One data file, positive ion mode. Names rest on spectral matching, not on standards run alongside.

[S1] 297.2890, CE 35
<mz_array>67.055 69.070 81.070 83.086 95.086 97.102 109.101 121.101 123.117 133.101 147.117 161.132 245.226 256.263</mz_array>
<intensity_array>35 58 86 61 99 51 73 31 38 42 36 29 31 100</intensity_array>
<assignment>"C5H7+" "C5H9+" "C6H9+" "C6H11+" "C7H11+" "C7H13+" "C8H13+" "C9H13+" "C9H15+" "C10H13+" "C11H15+" "C12H17+" "" "C16H34NO+"</assignment>
-> Ion formula C18H37N2O+; adduct and structure open. Another ion of the same compound would help confirm this. RT = 3.2 min

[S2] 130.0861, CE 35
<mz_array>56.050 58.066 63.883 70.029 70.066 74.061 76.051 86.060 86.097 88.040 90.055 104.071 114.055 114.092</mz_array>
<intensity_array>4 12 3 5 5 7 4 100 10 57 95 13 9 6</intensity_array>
<assignment>"C3H6N+" "C3H8N+" "" "C3H4NO+" "C4H8N+" "C3H8NO+" "" "C4H8NO+" "C5H12N+" "C3H6NO2+" "C3H8NO2+" "C4H10NO2+" "C5H8NO2+" ""</assignment>
-> Best ion formula, uncertain: C6H12NO2+. RT = 3.2 min

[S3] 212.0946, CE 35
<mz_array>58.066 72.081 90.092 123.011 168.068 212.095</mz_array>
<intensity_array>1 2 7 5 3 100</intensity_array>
<assignment>"C3H8N+" "C4H10N+" "C4H12NO+" "C3H7O3S+" "C5H14NO3S+" "C7H18NO4S+ precursor"</assignment>
-> Ion formula C7H18NO4S+; adduct and structure open. RT = 3.3 min

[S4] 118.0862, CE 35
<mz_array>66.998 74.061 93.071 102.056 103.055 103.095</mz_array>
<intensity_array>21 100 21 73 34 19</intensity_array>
<assignment>"" "C3H8NO+" "" "C4H8NO2+" "" ""</assignment>
-> Ion formula C5H12NO2+; adduct and structure open. RT = 3.4 min

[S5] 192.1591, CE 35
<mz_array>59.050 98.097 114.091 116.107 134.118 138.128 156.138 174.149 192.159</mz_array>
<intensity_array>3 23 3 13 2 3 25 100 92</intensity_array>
<assignment>"C3H7O+" "C6H12N+" "C6H12NO+" "C6H14NO+" "" "C9H16N+" "C9H18NO+" "C9H20NO2+" "C9H22NO3+ precursor"</assignment>
-> Triisopropanolamine, C9H21NO3, [M+H]+, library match (level 2). SMILES CC(O)CN(CC(C)O)CC(C)O. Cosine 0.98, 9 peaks. RT = 3.5 min

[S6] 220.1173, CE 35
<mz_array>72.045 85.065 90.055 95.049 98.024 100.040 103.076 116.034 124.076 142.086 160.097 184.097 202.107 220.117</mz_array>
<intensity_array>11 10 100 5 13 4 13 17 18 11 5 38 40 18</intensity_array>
<assignment>"C3H6NO+" "C5H9O+" "C3H8NO2+" "C6H7O+" "C4H4NO2+" "C4H6NO2+" "C5H11O2+ (*C(O)C(C)(C)CO)" "C4H6NO3+ (*C(=O)NCCC(=O)O)" "C7H10NO+" "C7H12NO2+" "C7H14NO3+ (*CNC(=O)C(O)C(C)(C)CO)" "C9H14NO3+" "C9H16NO4+" "C9H18NO5+ precursor"</assignment>
-> Putatively pantothenic acid (C9H17NO5, [M+H]+): CC(C)(CO)C(O)C(=O)NCCC(=O)O. RT = 3.7 min

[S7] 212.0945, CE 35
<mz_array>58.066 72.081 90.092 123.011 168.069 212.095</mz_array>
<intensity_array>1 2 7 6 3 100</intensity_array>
<assignment>"C3H8N+" "C4H10N+" "C4H12NO+" "C3H7O3S+" "C5H14NO3S+" "C7H18NO4S+ precursor"</assignment>
-> Ion formula C7H18NO4S+; adduct and structure open. RT = 3.7 min

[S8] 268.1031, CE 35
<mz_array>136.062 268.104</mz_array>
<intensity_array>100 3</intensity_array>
<assignment>"C5H6N5+" "C10H14N5O4+ precursor"</assignment>
-> Ion formula C10H14N5O4+; adduct and structure open. RT = 3.9 min.
Ranked candidates for C10H13N5O4 [M+H]+: Adenosine, Nc1ncnc2c1ncn2C1OC(CO)C(O)C1O (0.27) | 2-(hydroxymethyl)-5-(2-imino-1H-purin-9-yl)oxolane-3,4-diol, N=c1nc2c(c[nH]1)ncn2C1OC(CO)C(O)C1O (0.07) | 2-(6-aminopurin-9-yl)-5-methoxyoxolane-3,4-diol, COC1OC(n2cnc3c(N)ncnc32)C(O)C1O (0.03) | not listed (0.63)

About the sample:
Source: Mus musculus
Mass spectrometer: Thermo Q Exactive Orbitrap
Preparation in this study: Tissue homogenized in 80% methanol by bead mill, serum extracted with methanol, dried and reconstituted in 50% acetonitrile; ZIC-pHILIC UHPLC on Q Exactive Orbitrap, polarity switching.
Sample metadata: material: fetal heart; genotype: Akita diabetic dam; health: diabetic pregnancy (hyperglycemic); time: embryonic day 10; treatment: 13C-glucose infusion of dam for 3 hours
Study: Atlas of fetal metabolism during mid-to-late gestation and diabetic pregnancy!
